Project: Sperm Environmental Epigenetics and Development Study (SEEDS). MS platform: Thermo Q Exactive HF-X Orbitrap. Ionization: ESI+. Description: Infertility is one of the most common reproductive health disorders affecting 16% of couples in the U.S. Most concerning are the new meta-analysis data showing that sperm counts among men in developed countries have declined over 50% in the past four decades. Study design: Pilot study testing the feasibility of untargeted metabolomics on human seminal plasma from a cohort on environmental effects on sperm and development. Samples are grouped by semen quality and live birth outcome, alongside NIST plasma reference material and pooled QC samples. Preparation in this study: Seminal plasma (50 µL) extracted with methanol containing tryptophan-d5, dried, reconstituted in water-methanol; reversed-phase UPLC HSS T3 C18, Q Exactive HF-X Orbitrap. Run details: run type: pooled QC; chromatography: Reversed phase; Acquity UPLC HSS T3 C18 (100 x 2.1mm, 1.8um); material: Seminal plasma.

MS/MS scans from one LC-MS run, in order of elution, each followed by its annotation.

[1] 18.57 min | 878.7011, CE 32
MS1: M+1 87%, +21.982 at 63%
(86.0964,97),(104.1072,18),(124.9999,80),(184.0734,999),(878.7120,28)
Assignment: [M+H]+ of PC O-44:5, C52H96NO7P. (p = 0.98).
Peaks: 184.0734 = C5H15NO4P+; 124.9999 = C2H6O4P+; 86.0964 = C5H12N+

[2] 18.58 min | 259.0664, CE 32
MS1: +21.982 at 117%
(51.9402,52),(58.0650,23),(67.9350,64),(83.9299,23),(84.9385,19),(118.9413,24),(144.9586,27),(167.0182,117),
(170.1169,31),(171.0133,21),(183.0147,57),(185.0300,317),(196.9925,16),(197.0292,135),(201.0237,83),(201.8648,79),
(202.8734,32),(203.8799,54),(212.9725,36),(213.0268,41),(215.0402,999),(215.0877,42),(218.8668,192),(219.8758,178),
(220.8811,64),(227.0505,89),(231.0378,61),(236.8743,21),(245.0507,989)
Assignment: No annotation.

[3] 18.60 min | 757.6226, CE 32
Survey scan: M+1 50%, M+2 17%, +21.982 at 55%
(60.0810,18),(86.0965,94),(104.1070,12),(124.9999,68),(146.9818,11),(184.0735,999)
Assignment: [M+H]+ of SM 38:2;O2, C43H85N2O6P (rule-based lipid annotation). Only the total of carbons and double bonds is known.
Peaks: 184.0735 = C5H15NO4P+; 124.9999 = C2H6O4P+; 86.0965 = C5H12N+

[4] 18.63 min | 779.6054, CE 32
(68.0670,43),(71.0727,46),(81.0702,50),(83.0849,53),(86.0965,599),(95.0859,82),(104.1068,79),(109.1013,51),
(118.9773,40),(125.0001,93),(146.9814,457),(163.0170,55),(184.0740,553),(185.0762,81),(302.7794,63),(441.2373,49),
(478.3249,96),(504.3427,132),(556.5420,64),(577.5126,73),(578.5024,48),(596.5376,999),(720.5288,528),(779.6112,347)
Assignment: Ion C43H85N2NaO6P+, likely [M+Na]+ of C43H85N2O6P; structure open. (p = 0.90).
Peaks: 779.6112 = C43H85N2NaO6P+ (precursor); 720.5288 = C40H76NNaO6P+; 596.5376 = C38H71NNaO2+; 556.5420 = C36H71NNaO+; 504.3427 = C24H52NNaO6P+; 441.2373 = C21H39NaO6P+; 146.9814 = C2H5NaO4P+; 109.1013 = C8H13+; 104.1068 = C5H14NO+; 95.0859 = C7H11+; 86.0965 = C5H12N+; 83.0849 = C6H11+; 81.0702 = C6H9+

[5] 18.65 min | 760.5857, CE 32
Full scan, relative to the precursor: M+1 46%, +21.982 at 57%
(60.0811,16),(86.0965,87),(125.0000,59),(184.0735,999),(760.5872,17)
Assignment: Ion C42H83NO8P+, likely [M+H]+ of C42H82NO8P; structure open. Likely class: Glycerophospholipids. (p = 0.94).
Peaks: 760.5872 = C42H83NO8P+ (precursor); 184.0735 = C5H15NO4P+; 125.0000 = C2H6O4P+; 86.0965 = C5H12N+

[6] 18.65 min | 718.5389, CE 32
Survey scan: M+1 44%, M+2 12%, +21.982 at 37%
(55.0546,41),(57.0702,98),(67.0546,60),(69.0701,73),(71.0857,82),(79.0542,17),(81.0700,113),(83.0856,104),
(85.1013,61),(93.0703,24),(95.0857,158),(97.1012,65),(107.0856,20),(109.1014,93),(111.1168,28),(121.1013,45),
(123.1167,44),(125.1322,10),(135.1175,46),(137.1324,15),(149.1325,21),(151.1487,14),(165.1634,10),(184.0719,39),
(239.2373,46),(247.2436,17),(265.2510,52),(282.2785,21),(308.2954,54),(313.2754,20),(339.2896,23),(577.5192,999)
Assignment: PE 34:1, C39H76NO8P, [M+H]+; phosphatidylethanolamine by its class-specific fragments.
Peaks: 577.5192 = C37H69O4+; 308.2954 = C20H38NO+; 239.2373 = C16H31O+; 135.1175 = C10H15+; 123.1167 = C9H15+; 121.1013 = C9H13+; 109.1014 = C8H13+; 97.1012 = C7H13+; 95.0857 = C7H11+; 85.1013 = C6H13+; 83.0856 = C6H11+; 81.0700 = C6H9+; 71.0857 = C5H11+; 69.0701 = C5H9+; 67.0546 = C5H7+; 57.0702 = C4H9+; 55.0546 = C4H7+

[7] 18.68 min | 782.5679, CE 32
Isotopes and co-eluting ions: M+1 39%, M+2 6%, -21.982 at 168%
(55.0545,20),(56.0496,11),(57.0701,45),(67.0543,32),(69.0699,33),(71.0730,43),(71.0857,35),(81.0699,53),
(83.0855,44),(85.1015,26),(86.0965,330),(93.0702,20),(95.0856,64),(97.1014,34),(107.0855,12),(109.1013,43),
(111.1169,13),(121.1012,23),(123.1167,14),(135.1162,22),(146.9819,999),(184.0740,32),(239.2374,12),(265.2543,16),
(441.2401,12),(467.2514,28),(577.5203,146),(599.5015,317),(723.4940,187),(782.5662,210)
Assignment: Ion formula C42H82NNaO8P+; adduct and structure open. (p = 1.00).
Peaks: 782.5662 = C42H82NNaO8P+ (precursor); 723.4940 = C39H73NaO8P+; 599.5015 = C37H68NaO4+; 577.5203 = C37H69O4+; 146.9819 = C2H5NaO4P+; 109.1013 = C8H13+; 95.0856 = C7H11+; 86.0965 = C5H12N+; 83.0855 = C6H11+; 81.0699 = C6H9+; 57.0701 = C4H9+

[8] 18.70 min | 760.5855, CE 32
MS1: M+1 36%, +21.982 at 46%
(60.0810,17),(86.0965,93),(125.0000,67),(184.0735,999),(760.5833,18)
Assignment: Ion C42H83NO8P+, likely [M+H]+ of C42H82NO8P; structure open. (p = 0.94).
Peaks: 760.5833 = C42H83NO8P+ (precursor); 184.0735 = C5H15NO4P+; 125.0000 = C2H6O4P+; 86.0965 = C5H12N+

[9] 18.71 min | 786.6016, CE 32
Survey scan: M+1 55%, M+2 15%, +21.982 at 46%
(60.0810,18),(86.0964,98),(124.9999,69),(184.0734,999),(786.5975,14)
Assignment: Ion formula C44H85NO8P+; adduct and structure open. Likely class: Glycerophospholipids. (p = 1.00).
Peaks: 786.5975 = C44H85NO8P+ (precursor); 184.0734 = C5H15NO4P+; 124.9999 = C2H6O4P+; 86.0964 = C5H12N+

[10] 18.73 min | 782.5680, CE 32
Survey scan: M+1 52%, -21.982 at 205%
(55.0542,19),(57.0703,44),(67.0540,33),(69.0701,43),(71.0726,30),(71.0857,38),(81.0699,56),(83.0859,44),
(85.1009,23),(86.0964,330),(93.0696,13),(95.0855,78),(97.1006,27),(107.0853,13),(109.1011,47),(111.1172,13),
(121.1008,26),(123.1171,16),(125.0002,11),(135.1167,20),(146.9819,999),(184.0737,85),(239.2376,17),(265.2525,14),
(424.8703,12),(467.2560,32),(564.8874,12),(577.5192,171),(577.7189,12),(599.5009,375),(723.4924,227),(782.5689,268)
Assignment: [M+Na]+ of PC 34:1, C42H82NO8P. (p = 0.93).
Peaks: 782.5689 = C42H82NNaO8P+ (precursor); 723.4924 = C39H73NaO8P+; 599.5009 = C37H68NaO4+; 146.9819 = C2H5NaO4P+; 109.1011 = C8H13+; 95.0855 = C7H11+; 86.0964 = C5H12N+; 83.0859 = C6H11+; 81.0699 = C6H9+; 69.0701 = C5H9+; 57.0703 = C4H9+

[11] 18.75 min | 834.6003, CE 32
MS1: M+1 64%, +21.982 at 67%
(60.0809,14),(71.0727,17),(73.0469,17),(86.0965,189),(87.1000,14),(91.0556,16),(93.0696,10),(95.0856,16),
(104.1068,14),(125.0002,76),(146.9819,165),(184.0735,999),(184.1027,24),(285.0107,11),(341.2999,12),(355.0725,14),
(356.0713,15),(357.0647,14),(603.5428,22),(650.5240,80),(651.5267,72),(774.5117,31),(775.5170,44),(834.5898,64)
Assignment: [M+H]+ of PC 40:6, C48H84NO8P. (p = 0.96).
Peaks: 184.0735 = C5H15NO4P+; 125.0002 = C2H6O4P+; 86.0965 = C5H12N+

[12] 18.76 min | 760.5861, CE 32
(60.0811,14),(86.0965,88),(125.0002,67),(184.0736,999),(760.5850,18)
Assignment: Ion C42H83NO8P+, likely [M+H]+ of C42H82NO8P; structure open. (p = 0.94).
Peaks: 760.5850 = C42H83NO8P+ (precursor); 184.0736 = C5H15NO4P+; 125.0002 = C2H6O4P+; 86.0965 = C5H12N+

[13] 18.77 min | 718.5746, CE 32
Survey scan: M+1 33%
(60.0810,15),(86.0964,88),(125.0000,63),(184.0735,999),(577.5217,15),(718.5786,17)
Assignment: Level 3: PC O-32:1 | C40H80NO7P | [M+H]+.
Peaks: 718.5786 = C40H81NO7P+ (precursor); 184.0735 = C5H15NO4P+; 125.0000 = C2H6O4P+; 86.0964 = C5H12N+

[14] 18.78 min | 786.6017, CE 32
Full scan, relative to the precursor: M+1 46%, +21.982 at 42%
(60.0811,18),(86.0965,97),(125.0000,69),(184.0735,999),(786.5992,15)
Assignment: Ion formula C44H85NO8P+; adduct and structure open. (p = 1.00).
Peaks: 786.5992 = C44H85NO8P+ (precursor); 184.0735 = C5H15NO4P+; 125.0000 = C2H6O4P+; 86.0965 = C5H12N+

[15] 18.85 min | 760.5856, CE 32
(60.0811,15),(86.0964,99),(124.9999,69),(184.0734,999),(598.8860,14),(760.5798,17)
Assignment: Ion C42H83NO8P+, likely [M+H]+ of C42H82NO8P; structure open. (p = 0.94).
Peaks: 760.5798 = C42H83NO8P+ (precursor); 184.0734 = C5H15NO4P+; 124.9999 = C2H6O4P+; 86.0964 = C5H12N+

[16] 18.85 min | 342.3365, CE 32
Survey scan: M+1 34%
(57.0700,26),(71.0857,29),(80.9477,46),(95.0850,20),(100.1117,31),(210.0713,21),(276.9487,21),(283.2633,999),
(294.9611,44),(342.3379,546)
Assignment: Ion C21H44NO2+, likely [M]+ of C21H44NO2; structure open. (p = 0.93).
Possible structures for C21H44NO2 [M]+ (probability): hexadecanoylcholine, CCCCCCCCCCCCCCCC(=O)OCC[N+](C)(C)C: 0.53; something else: 0.47
Peaks: 342.3379 = C21H44NO2+ (precursor); 283.2633 = C18H35O2+

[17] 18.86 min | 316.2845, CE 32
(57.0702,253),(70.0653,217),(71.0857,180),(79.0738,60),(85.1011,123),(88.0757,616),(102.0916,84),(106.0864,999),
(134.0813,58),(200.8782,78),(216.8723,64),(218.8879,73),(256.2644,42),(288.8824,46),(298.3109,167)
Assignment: Ion formula C18H38NO3+; adduct and structure open. (p = 1.00).
Possible structures for C18H37NO3 [M+H]+ (probability): N,N-bis(2-hydroxyethyl)tetradecanamide, CCCCCCCCCCCCCC(=O)N(CCO)CCO: 0.25; something else: 0.75
Peaks: 256.2644 = C16H34NO+; 134.0813 = C5H12NO3+; 106.0864 = C4H12NO2+; 102.0916 = C5H12NO+; 88.0757 = C4H10NO+; 85.1011 = C6H13+; 71.0857 = C5H11+; 70.0653 = C4H8N+; 57.0702 = C4H9+

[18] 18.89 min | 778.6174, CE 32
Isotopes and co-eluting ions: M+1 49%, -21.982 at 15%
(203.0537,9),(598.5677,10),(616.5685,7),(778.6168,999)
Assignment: [M+Na]+ of HexCer 38:1;O2, C44H85NO8. Another ion of the same compound would help confirm this. (p = 0.92).
Peaks: 778.6168 = C44H85NNaO8+ (precursor); 616.5685 = C40H74NO3+; 203.0537 = C6H12NaO6+
